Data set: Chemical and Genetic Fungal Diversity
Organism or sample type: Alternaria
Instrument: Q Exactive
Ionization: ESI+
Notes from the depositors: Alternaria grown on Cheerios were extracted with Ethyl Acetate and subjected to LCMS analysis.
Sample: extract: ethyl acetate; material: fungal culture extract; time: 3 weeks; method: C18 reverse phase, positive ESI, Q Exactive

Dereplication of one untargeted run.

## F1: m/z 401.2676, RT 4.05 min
401.2678 ... 7184 C25H37O4+ (precursor) | 383.2570 ... 5203 C25H35O3+ | 365.2467 ... 4777 C25H33O2+ | 159.1165 ... 4502 C12H15+ | 151.0750 ... 3528 C9H11O2+ | 147.1165 ... 4360 C11H15+ | 145.1009 ... 4227 C11H13+ | 135.1166 ... 4160 C10H15+ | 133.1009 ... 6002 C10H13+ | 123.0802 ... 3575 C8H11O+ | 121.1009 ... 5620 | 119.0853 ... 5165 C9H11+ | 109.1010 ... 7121 C8H13+ | 107.0854 ... 7851 C8H11+ | 105.0697 ... 4302 C8H9+ | 95.0853 ... 10000 C7H11+ | 93.0697 ... 6101 C7H9+ | 81.0698 ... 7625 C6H9+
Annotation: Level 3: related to the [M+H]+ ion of terpestacin, CC1=CCC2(C)C(=O)C(=O)C(=C(C)CO)C2CCC(C)C(O)CCC(C)=CCC1, with -H2 (-2.0157 Da). Formula C25H36O4, [M+H]+. Reads as two fewer hydrogens (one more ring or double bond). The formula is firmer than the structure.

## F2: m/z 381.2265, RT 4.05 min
381.2266 ... 9492 C21H33O6+ (precursor) | 363.2157 ... 10000 C21H31O5+ | 345.2048 ... 8687 C21H29O4+ | 327.1945 ... 7124 C21H27O3+ | 221.1158 ... 4297 C13H17O3+ | 205.1583 ... 4980 C14H21O+ | 187.1478 ... 7725 C14H19+ | 159.1165 ... 3667 C12H15+ | 147.1165 ... 5742 C11H15+ | 145.1008 ... 6968 C11H13+ | 141.0543 ... 4189 C7H9O3+ | 123.0437 ... 8838 C7H7O2+ | 121.1009 ... 6504 | 119.0853 ... 3672 C9H11+ | 107.0853 ... 3755 C8H11+ | 95.0853 ... 4648 C7H11+ | 95.0490 ... 3445 C6H7O+ | 81.0697 ... 3977 C6H9+
Annotation: Composition C21H33O6+; not identified further.

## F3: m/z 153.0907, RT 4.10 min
153.0907 ... 10000 C9H13O2+ (precursor) | 135.0802 ... 4297 C9H11O+ | 125.0959 ... 2754 C8H13O+ | 115.0387 ... 1448 | 112.0391 ... 398 | 111.0802 ... 4460 C7H11O+ | 111.0439 ... 314 C6H7O2+ | 110.0600 ... 360 | 109.0646 ... 370 C7H9O+ | 107.0853 ... 1738 C8H11+ | 97.0283 ... 1895 C5H5O2+ | 93.0697 ... 1550 C7H9+ | 91.0541 ... 342 C7H7+ | 83.0490 ... 321 C5H7O+ | 81.0698 ... 301 C6H9+ | 79.0541 ... 619 C6H7+ | 69.0334 ... 267 C4H5O+ | 55.0181 ... 1311 C3H3O+
Annotation: Composition C9H13O2+; not identified further.

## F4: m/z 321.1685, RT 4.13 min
321.1686 ... 10000 C18H25O5+ (precursor) | 303.1583 ... 2274 C18H23O4+ | 285.1479 ... 2021 C18H21O3+ | 267.1374 ... 1343 C18H19O2+ | 257.1530 ... 817 C17H21O2+ | 243.1374 ... 394 C16H19O2+ | 239.1425 ... 486 C17H19O+ | 231.0646 ... 757 | 225.1267 ... 391 C16H17O+ | 181.1219 ... 2448 C11H17O2+ | 175.1113 ... 414 C12H15O+ | 163.1114 ... 2061 C11H15O+ | 161.0957 ... 547 C11H13O+ | 145.1009 ... 568 C11H13+ | 141.0543 ... 665 C7H9O3+ | 123.0437 ... 1278 C7H7O2+ | 121.1009 ... 907 | 95.0489 ... 399 C6H7O+
Annotation: Ion C18H25O5+, likely [M+H]+ of C18H24O5; structure open.
Possible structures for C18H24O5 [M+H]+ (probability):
- CC12CCC3C(CCC4(O)C(O)C(=O)C=CC34O)C1CCC2=O: 4%
- Tricycloalternarene L, CC(CCC(=O)O)C1=CCC2(C)OC3=C(CC12)C(=O)CCC3O: 3%
- Tricycloalternarene a, CC(CCC(=O)O)C1=CCC2(C)OC3=C(CC12)C(=O)C(O)CC3: 3%
- other: 90%

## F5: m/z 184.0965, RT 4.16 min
184.0964 ... 10000 C9H14NO3+ (precursor) | 167.0699 ... 2467 C9H11O3+ | 166.0858 ... 1051 C9H12NO2+ | 157.0856 ... 502 C8H13O3+ | 142.0860 ... 338 C7H12NO2+ | 142.0497 ... 366 C6H8NO3+ | 140.0785 ... 221 | 139.0751 ... 4258 C8H11O2+ | 125.0595 ... 3115 C7H9O2+ | 125.0232 ... 174 C6H5O3+ | 124.0755 ... 270 C7H10NO+ | 123.0439 ... 169 | 121.0646 ... 354 C8H9O+ | 111.0802 ... 258 C7H11O+ | 97.0646 ... 429 C6H9O+ | 93.0696 ... 165 | 83.0490 ... 167 | 72.0806 ... 282 C4H10N+
Annotation: Ion C9H14NO3+, likely [M+H]+ of C9H13NO3; structure open.
Possible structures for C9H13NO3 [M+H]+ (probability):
- 3-Aipta, CC(=O)C1=C(O)C(C(C)C)NC1=O: 15%
- other: 85%

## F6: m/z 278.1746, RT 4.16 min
278.1746 ... 10000 C16H24NO3+ (precursor) | 261.1475 ... 332 C16H21O3+ | 261.0754 ... 488 | 243.0649 ... 334 | 232.0681 ... 304 | 219.0652 ... 357 | 217.0856 ... 530 | 208.0963 ... 378 C11H14NO3+ | 205.1218 ... 410 C13H17O2+ | 182.0810 ... 280 C9H12NO3+ | 154.0492 ... 582 C7H8NO3+ | 140.0340 ... 1696 C6H6NO3+ | 107.0855 ... 335 C8H11+ | 97.1011 ... 286 C7H13+ | 95.0854 ... 560 C7H11+ | 93.0697 ... 303 C7H9+ | 81.0698 ... 533 C6H9+ | 67.0543 ... 367 C5H7+
Annotation: Ion C16H24NO3+, likely [M+H]+ of C16H23NO3; structure open.
Possible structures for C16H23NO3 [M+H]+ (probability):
- Cordypyridone B, C=CC1(C)CC(C)CC(C)C1c1c(O)ccn(O)c1=O: 17%
- CC1CC(C)C2c3c(ccn(O)c3=O)OC(C)C2(C)C1: 8%
- Asperpyridone A, COn1ccc2c(c1=O)C1C(C)CC(C)CC1C(C)O2: 4%
- Hypocrellutin A, CC1CC(C)C2c3c(ccn(O)c3=O)OC(C)(C1)C2C: 4%
- Methyl pyridoxatin, C=CC1CC(C)CC(C)C1c1c(O)ccn(OC)c1=O: 3%
- other: 64%

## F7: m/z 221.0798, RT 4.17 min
221.0804 ... 10000 C12H13O4+ (precursor) | 203.1061 ... 474 | 193.0855 ... 1054 C11H13O3+ | 191.0700 ... 488 C11H11O3+ | 177.0542 ... 571 C10H9O3+ | 175.1113 ... 1713 | 175.0750 ... 479 C11H11O2+ | 165.0543 ... 513 C9H9O3+ | 161.1321 ... 595 | 161.0957 ... 540 | 147.1165 ... 1142 | 133.1009 ... 551 C10H13+ | 121.0645 ... 696 C8H9O+ | 119.0853 ... 658 C9H11+ | 111.0438 ... 5552 C6H7O2+ | 105.0697 ... 501 C8H9+ | 83.0490 ... 602 C5H7O+ | 69.0334 ... 3401 C4H5O+
Annotation: Composition C12H13O4+; not identified further.

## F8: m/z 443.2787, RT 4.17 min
443.2769 ... 4204 C27H39O5+ (precursor) | 426.2708 ... 1757 | 425.2675 ... 10000 C27H37O4+ | 407.2568 ... 2571 C27H35O3+ | 389.2458 ... 726 C27H33O2+ | 357.2056 ... 662 C22H29O4+ | 349.2148 ... 769 C24H29O2+ | 329.2100 ... 964 C21H29O3+ | 311.1998 ... 851 C21H27O2+ | 303.1558 ... 1168 | 295.2048 ... 724 C21H27O+ | 283.1717 ... 696 | 267.1736 ... 634 C19H23O+ | 123.0802 ... 1394 C8H11O+ | 121.0645 ... 662 C8H9O+ | 109.0647 ... 600 C7H9O+ | 95.0853 ... 717 C7H11+ | 85.0647 ... 867 C5H9O+
Annotation: Composition C27H39O5+; not identified further.

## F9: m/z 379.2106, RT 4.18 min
379.2106 ... 6689 C21H31O6+ (precursor) | 361.1996 ... 9053 C21H29O5+ | 343.1896 ... 9775 C21H27O4+ | 325.1791 ... 7183 C21H25O3+ | 223.0953 ... 4231 C12H15O4+ | 187.1479 ... 4329 C14H19+ | 179.0700 ... 4370 C10H11O3+ | 177.0906 ... 10000 C11H13O2+ | 169.0491 ... 4150 C8H9O4+ | 163.1113 ... 3713 C11H15O+ | 145.1009 ... 5088 C11H13+ | 141.0544 ... 6284 C7H9O3+ | 133.1009 ... 4155 C10H13+ | 123.0438 ... 6196 C7H7O2+ | 119.0853 ... 4705 C9H11+ | 107.0853 ... 5508 C8H11+ | 95.0854 ... 3721 C7H11+ | 71.0491 ... 4268 C4H7O+
Annotation: Ion C21H31O6+, likely [M+H]+ of C21H30O6; structure open.

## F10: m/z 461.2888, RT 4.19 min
461.2891 ... 7290 C27H41O6+ (precursor) | 444.2813 ... 704 | 443.2781 ... 4678 C27H39O5+ | 426.2712 ... 1515 | 425.2677 ... 10000 C27H37O4+ | 408.2605 ... 734 | 407.2570 ... 4849 C27H35O3+ | 389.2462 ... 1473 C27H33O2+ | 349.2150 ... 698 C24H29O2+ | 337.2151 ... 1030 | 313.2159 ... 687 C21H29O2+ | 311.1997 ... 1658 C21H27O2+ | 295.2047 ... 1335 C21H27O+ | 283.1688 ... 1010 C19H23O2+ | 265.1583 ... 997 | 123.0802 ... 1169 C8H11O+ | 113.0594 ... 1630 C6H9O2+ | 85.0646 ... 1873 C5H9O+
Annotation: Composition C27H41O6+; not identified further. Likely class: Steroids and steroid derivatives.

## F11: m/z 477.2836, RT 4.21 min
477.2838 ... 7554 C27H41O7+ (precursor) | 459.2726 ... 2366 C27H39O6+ | 442.2655 ... 1708 | 441.2623 ... 10000 C27H37O5+ | 424.2552 ... 596 | 423.2520 ... 3723 C27H35O4+ | 405.2413 ... 2805 C27H33O3+ | 387.2308 ... 921 C27H31O2+ | 373.1998 ... 721 C22H29O5+ | 345.2045 ... 582 C21H29O4+ | 335.1997 ... 1484 | 327.1948 ... 1146 C21H27O3+ | 311.1999 ... 1087 C21H27O2+ | 309.1840 ... 1024 | 299.1631 ... 655 C19H23O3+ | 123.0802 ... 1145 C8H11O+ | 113.0594 ... 1685 C6H9O2+ | 85.0646 ... 2539 C5H9O+
Annotation: Composition C27H41O7+; not identified further.

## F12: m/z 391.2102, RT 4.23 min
391.2109 ... 1700 C22H31O6+ (precursor) | 373.2011 ... 1470 C22H29O5+ | 359.1458 ... 1160 | 345.2051 ... 2094 C21H29O4+ | 336.0032 ... 1376 | 327.1944 ... 1031 C21H27O3+ | 323.1631 ... 871 C21H23O3+ | 295.1686 ... 1196 C20H23O2+ | 219.1375 ... 1497 C14H19O2+ | 173.1320 ... 976 C13H17+ | 167.0335 ... 1241 C8H7O4+ | 149.0230 ... 10000 C8H5O3+ | 145.1009 ... 865 C11H13+ | 123.0438 ... 1462 C7H7O2+ | 95.0854 ... 1522 C7H11+ | 95.0490 ... 1255 C6H7O+ | 71.0854 ... 1455 C5H11+ | 57.0701 ... 1089 C4H9+
Annotation: Composition C22H31O6+; not identified further.

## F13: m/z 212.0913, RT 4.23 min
212.0915 ... 2039 C10H14NO4+ (precursor) | 194.0807 ... 1820 C10H12NO3+ | 177.1270 ... 1072 | 170.0807 ... 6807 C8H12NO3+ | 166.0859 ... 7471 C9H12NO2+ | 159.1164 ... 1864 | 156.0652 ... 1498 C7H10NO3+ | 155.0529 ... 1207 | 149.1322 ... 2042 | 140.0339 ... 2377 C6H6NO3+ | 138.0910 ... 1036 C8H12NO+ | 135.1166 ... 1345 | 128.0340 ... 1398 C5H6NO3+ | 93.0697 ... 1953 C7H9+ | 85.0646 ... 1797 C5H9O+ | 81.0697 ... 2172 C6H9+ | 67.0542 ... 1512 C5H7+ | 57.0701 ... 10000 C4H9+
Annotation: Ion C10H14NO4+, likely [M+H]+ of C10H13NO4; structure open.

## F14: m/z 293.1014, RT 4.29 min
293.1018 ... 410 C15H17O6+ (precursor) | 275.1996 ... 618 | 275.0908 ... 3235 C15H15O5+ | 258.0836 ... 756 | 257.0802 ... 10000 C15H13O4+ | 247.0959 ... 273 | 239.0697 ... 796 C15H11O3+ | 231.1010 ... 498 C14H15O3+ | 229.0854 ... 2302 C14H13O3+ | 213.0905 ... 625 C14H13O2+ | 211.0748 ... 395 C14H11O2+ | 201.0905 ... 751 C13H13O2+ | 198.0671 ... 293 | 197.0594 ... 304 C13H9O2+ | 145.1008 ... 276 | 127.0387 ... 532 | 95.0853 ... 283 | 69.0334 ... 312 C4H5O+
Annotation: C15H16O6, [M+H]+: Altenuene or an isomer (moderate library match). COc1cc(O)c2c(c1)C1=CC(O)C(O)CC1(C)OC2=O. Compound class: Organoheterocyclic compounds / Benzopyrans.

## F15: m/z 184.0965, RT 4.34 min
184.0963 ... 10000 C9H14NO3+ (precursor) | 167.0699 ... 2349 C9H11O3+ | 166.0858 ... 1073 C9H12NO2+ | 157.0855 ... 539 C8H13O3+ | 142.0859 ... 345 C7H12NO2+ | 142.0496 ... 343 C6H8NO3+ | 140.0784 ... 189 | 139.0750 ... 4316 C8H11O2+ | 125.0594 ... 3088 C7H9O2+ | 124.0755 ... 255 C7H10NO+ | 123.0802 ... 160 | 123.0436 ... 166 | 121.0645 ... 404 C8H9O+ | 111.0802 ... 280 C7H11O+ | 97.0646 ... 431 C6H9O+ | 93.0696 ... 175 C7H9+ | 83.0489 ... 192 C5H7O+ | 72.0806 ... 284 C4H10N+
Annotation: Ion C9H14NO3+, likely [M+H]+ of C9H13NO3; structure open.
Possible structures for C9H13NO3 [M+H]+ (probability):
- 3-Aipta, CC(=O)C1=C(O)C(C(C)C)NC1=O: 15%
- other: 85%

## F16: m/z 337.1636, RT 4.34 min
319.1530 ... 6337 C18H23O5+ | 301.1425 ... 4054 C18H21O4+ | 283.1322 ... 2711 C18H19O3+ | 273.1479 ... 2311 C17H21O3+ | 259.1323 ... 1912 C16H19O3+ | 255.1373 ... 2991 C17H19O2+ | 241.1217 ... 1899 C16H17O2+ | 240.9663 ... 3337 | 237.1270 ... 1710 C17H17O+ | 179.1062 ... 6139 C11H15O2+ | 177.1270 ... 5986 C12H17O+ | 175.1113 ... 2168 C12H15O+ | 161.0957 ... 10000 C11H13O+ | 133.1009 ... 4199 C10H13+ | 119.0853 ... 4799 C9H11+ | 115.0387 ... 2613 C5H7O3+ | 99.0438 ... 1908 C5H7O2+ | 87.0439 ... 5874 C4H7O2+
Annotation: Ion C18H25O6+, likely [M+H]+ of C18H24O6; structure open.
Possible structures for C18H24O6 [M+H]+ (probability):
- Dihydrotetrodecamycin, CC1OC(=O)C2=C1OC1C(O)C3(O)CCCCC3C(C)(C2=O)C1C: 5%
- CC(CCC(=O)O)C1=CCC2(C)OC3=C(CC12)C(=O)C(O)CC3O (in silico): 3%
- other: 92%

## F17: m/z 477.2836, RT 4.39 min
477.2823 ... 6719 C27H41O7+ (precursor) | 459.2726 ... 5020 C27H39O6+ | 459.1990 ... 1177 | 442.2658 ... 1768 | 441.2619 ... 10000 C27H37O5+ | 424.2552 ... 1205 | 423.2517 ... 6255 C27H35O4+ | 405.2413 ... 3052 C27H33O3+ | 387.2310 ... 885 C27H31O2+ | 335.1997 ... 1205 | 327.1951 ... 981 C21H27O3+ | 311.1998 ... 1483 C21H27O2+ | 309.1842 ... 968 | 281.1532 ... 1312 | 123.0801 ... 1290 C8H11O+ | 113.0595 ... 2080 C6H9O2+ | 95.0854 ... 878 C7H11+ | 85.0646 ... 2849 C5H9O+
Annotation: Composition C27H41O7+; not identified further.

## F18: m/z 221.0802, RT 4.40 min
221.0804 ... 10000 C12H13O4+ (precursor) | 203.1064 ... 396 | 203.0699 ... 386 C12H11O3+ | 193.0855 ... 1037 C11H13O3+ | 191.0699 ... 457 C11H11O3+ | 177.0542 ... 714 C10H9O3+ | 175.1113 ... 609 | 175.0751 ... 513 C11H11O2+ | 165.0542 ... 497 C9H9O3+ | 161.0957 ... 345 | 147.1165 ... 347 | 137.0594 ... 339 C8H9O2+ | 137.0231 ... 372 C7H5O3+ | 133.1009 ... 334 C10H13+ | 119.0853 ... 477 C9H11+ | 111.0438 ... 5493 C6H7O2+ | 83.0489 ... 523 C5H7O+ | 69.0334 ... 3257 C4H5O+
Annotation: Composition C12H13O4+; not identified further.

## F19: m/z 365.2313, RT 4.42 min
365.2341 ... 4326 C21H33O5+ (precursor) | 347.2202 ... 6709 C21H31O4+ | 329.2100 ... 10000 C21H29O3+ | 311.1996 ... 3135 C21H27O2+ | 249.1477 ... 6265 C15H21O3+ | 231.1374 ... 3916 C15H19O2+ | 221.1168 ... 3789 C13H17O3+ | 213.1268 ... 2322 | 207.1741 ... 2394 C14H23O+ | 189.1635 ... 3186 C14H21+ | 141.0544 ... 3064 C7H9O3+ | 123.0438 ... 6162 C7H7O2+ | 119.0853 ... 3271 C9H11+ | 109.1010 ... 3992 C8H13+ | 107.0853 ... 2401 C8H11+ | 99.0803 ... 2280 C6H11O+ | 95.0489 ... 2947 C6H7O+ | 81.0697 ... 3528 C6H9+
Annotation: Composition C21H33O5+; not identified further.

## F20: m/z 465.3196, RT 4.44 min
465.3193 ... 10000 C27H45O6+ (precursor) | 447.3082 ... 6191 C27H43O5+ | 446.2968 ... 2280 | 429.2983 ... 6934 C27H41O4+ | 428.2864 ... 2386 | 411.2881 ... 5659 C27H39O3+ | 393.2778 ... 4805 C27H37O2+ | 299.2360 ... 2588 C21H31O+ | 287.1997 ... 5547 C19H27O2+ | 281.2256 ... 3914 | 269.1895 ... 8179 | 251.1789 ... 6396 C19H23+ | 231.1125 ... 2837 | 143.1064 ... 2837 C8H15O2+ | 113.0595 ... 7373 C6H9O2+ | 95.0853 ... 1810 C7H11+ | 85.0646 ... 8813 C5H9O+ | 67.0542 ... 1899 C5H7+
Annotation: Composition C27H45O6+; not identified further.

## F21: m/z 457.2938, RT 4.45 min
457.2910 ... 4469 C28H41O5+ (precursor) | 439.2367 ... 4164 | 345.2206 ... 3829 C25H29O+ | 303.1553 ... 8188 | 278.0496 ... 4109 | 265.1581 ... 3740 C19H21O+ | 243.1359 ... 3670 | 213.1269 ... 3594 C15H17O+ | 173.0957 ... 10000 C12H13O+ | 171.0801 ... 3685 C12H11O+ | 121.1009 ... 3228 | 111.0802 ... 3749 C7H11O+ | 109.1010 ... 4140 C8H13+ | 107.0853 ... 3636 C8H11+ | 97.0646 ... 9988 C6H9O+ | 95.0854 ... 4582 C7H11+ | 81.0698 ... 4128 C6H9+ | 71.0490 ... 4042 C4H7O+
Annotation: Composition C28H41O5+; not identified further. Likely class: Steroids and steroid derivatives.
Possible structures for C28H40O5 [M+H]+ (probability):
- CC(C=CC(C)C(C)(O)CO)C1CC(O)C2=C3C=CC4=CC(=O)CCC4(C)C3CC(O)C21C: 13%
- other: 87%

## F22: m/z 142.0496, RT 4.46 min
142.0496 ... 10000 C6H8NO3+ (precursor) | 125.0231 ... 1177 C6H5O3+ | 124.0390 ... 504 C6H6NO2+ | 115.0388 ... 1648 C5H7O3+ | 100.1116 ... 157 | 100.0391 ... 1707 C4H6NO2+ | 97.0647 ... 201 | 97.0282 ... 888 C5H5O2+ | 96.0441 ... 343 C5H6NO+ | 81.0697 ... 154 | 74.0599 ... 216 | 72.0806 ... 158 | 72.0443 ... 274 C3H6NO+ | 71.0490 ... 125 C4H7O+ | 70.0651 ... 125 C4H8N+ | 55.0545 ... 145 C4H7+ | 55.0181 ... 395 C3H3O+ | 53.0388 ... 126 C4H5+
Annotation: Composition C6H8NO3+; not identified further.

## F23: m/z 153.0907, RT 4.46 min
153.0906 ... 10000 C9H13O2+ (precursor) | 136.0389 ... 413 | 135.0801 ... 4297 C9H11O+ | 125.0958 ... 2751 C8H13O+ | 125.0595 ... 474 C7H9O2+ | 115.0387 ... 1857 | 112.0391 ... 945 | 111.0802 ... 4534 C7H11O+ | 111.0439 ... 549 C6H7O2+ | 110.0599 ... 1348 | 109.0645 ... 402 C7H9O+ | 107.0853 ... 2069 C8H11+ | 97.0646 ... 437 C6H9O+ | 97.0282 ... 1180 C5H5O2+ | 93.0697 ... 1974 C7H9+ | 83.0490 ... 544 C5H7O+ | 79.0541 ... 739 C6H7+ | 55.0181 ... 1156 C3H3O+
Annotation: Composition C9H13O2+; not identified further.

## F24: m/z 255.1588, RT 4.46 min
238.1514 ... 858 | 237.1480 ... 10000 C14H21O3+ | 220.1409 ... 413 | 219.1375 ... 4570 C14H19O2+ | 209.1531 ... 1503 C13H21O2+ | 195.1375 ... 1266 C12H19O2+ | 193.1583 ... 340 C13H21O+ | 192.1463 ... 291 | 191.1427 ... 3352 C13H19O+ | 181.0856 ... 581 C10H13O3+ | 173.1322 ... 536 | 163.1477 ... 956 | 149.0958 ... 542 C10H13O+ | 135.0801 ... 740 C9H11O+ | 123.0801 ... 328 C8H11O+ | 121.1009 ... 486 | 107.0853 ... 455 C8H11+ | 97.0646 ... 375
Annotation: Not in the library, but it fragments like Loliolide (CC1(C)CC(O)CC2(C)OC(=O)C=C12) offset by +58.0419 = +C3H6O. That gives C14H22O4 ([M+H]+). The formula is firmer than the structure.

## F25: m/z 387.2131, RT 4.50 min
387.2129 ... 10000 C21H32NaO5+ (precursor) | 248.1696 ... 596 | 247.1662 ... 6714 C14H24NaO2+ | 163.0361 ... 228
Annotation: Ion C21H32NaO5+, likely [M+Na]+ of C21H32O5; structure open.
Possible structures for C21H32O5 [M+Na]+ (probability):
- Talarolutin B, CC1CC(=O)C2=C(O1)OC1(C)CCC3C(C)(C)C(O)CC(O)C3(C)C1C2: 22%
- Tricycloalternarene 6a, CC(CCC(O)C(C)(C)O)C1=CCC2(C)OC3=C(CC12)C(=O)CCC3O: 11%
- Tricycloalternarene E, CC(CO)CCCC(C)C1=CCC2(C)OC3=C(CC12O)C(=O)C(O)CC3: 11%
- Tricycloalternarene 6b, CC(CCC(O)C(C)(C)O)C1=CCC2(C)OC3=C(CC12)C(=O)C(O)CC3: 8%
- other: 48%

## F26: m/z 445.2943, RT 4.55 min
445.2934 ... 3911 C27H41O5+ (precursor) | 428.2865 ... 684 | 427.2828 ... 3774 C27H39O4+ | 410.2758 ... 1938 | 409.2724 ... 10000 C27H37O3+ | 391.2618 ... 1925 C27H35O2+ | 390.0707 ... 1255 | 382.1273 ... 714 | 341.2099 ... 647 C22H29O3+ | 339.1217 ... 586 | 321.1111 ... 930 | 313.2153 ... 2810 C21H29O2+ | 259.0595 ... 1043 | 219.1737 ... 801 C15H23O+ | 203.1426 ... 820 C14H19O+ | 123.0801 ... 860 C8H11O+ | 121.0645 ... 591 C8H9O+ | 86.0962 ... 1368
Annotation: Level 4: C27H41O5+.

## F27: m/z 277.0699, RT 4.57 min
277.0698 ... 719 C14H13O6+ (precursor) | 260.0628 ... 891 | 259.0595 ... 10000 C14H11O5+ | 235.9871 ... 313 | 233.0800 ... 592 C13H13O4+ | 232.0681 ... 763 | 231.0646 ... 9150 C13H11O4+ | 217.0495 ... 337 | 205.0854 ... 784 C12H13O3+ | 203.0698 ... 3821 C12H11O3+ | 177.0906 ... 778 C11H13O2+ | 175.0749 ... 708 C11H11O2+ | 121.1009 ... 300 | 109.1010 ... 409 | 107.0853 ... 318 | 95.0853 ... 435 | 93.0697 ... 375 | 81.0697 ... 335
Annotation: Ion C14H13O6+, likely [M+H]+ of C14H12O6; structure open.

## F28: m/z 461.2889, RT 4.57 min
461.2889 ... 8218 C27H41O6+ (precursor) | 443.2778 ... 3291 C27H39O5+ | 426.2707 ... 1606 | 425.2674 ... 10000 C27H37O4+ | 408.2600 ... 760 | 407.2568 ... 4241 C27H35O3+ | 389.2463 ... 1170 C27H33O2+ | 357.2051 ... 768 C22H29O4+ | 339.1949 ... 642 | 337.2152 ... 1577 | 335.1995 ... 703 | 313.2153 ... 1176 C21H29O2+ | 311.1996 ... 1415 C21H27O2+ | 283.1690 ... 1140 C19H23O2+ | 123.0802 ... 1752 C8H11O+ | 113.0594 ... 1559 C6H9O2+ | 95.0853 ... 767 C7H11+ | 85.0646 ... 2214 C5H9O+
Annotation: Composition C27H41O6+; not identified further. Likely class: Steroids and steroid derivatives.

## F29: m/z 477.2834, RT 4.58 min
477.2847 ... 7461 C27H41O7+ (precursor) | 459.2708 ... 4761 | 442.2651 ... 1781 | 441.2615 ... 10000 C27H37O5+ | 440.2455 ... 1087 | 423.2511 ... 4883 C27H35O4+ | 405.2411 ... 2864 C27H33O3+ | 335.1998 ... 1272 | 311.1996 ... 1907 C21H27O2+ | 309.1835 ... 1227 | 281.1536 ... 1475 | 123.0802 ... 1364 C8H11O+ | 113.0594 ... 2949 C6H9O2+ | 95.0854 ... 1212 C7H11+ | 95.0489 ... 1339 C6H7O+ | 85.0646 ... 3591 C5H9O+ | 71.0490 ... 1420 C4H7O+ | 67.0542 ... 1018 C5H7+
Annotation: Composition C27H41O7+; not identified further.
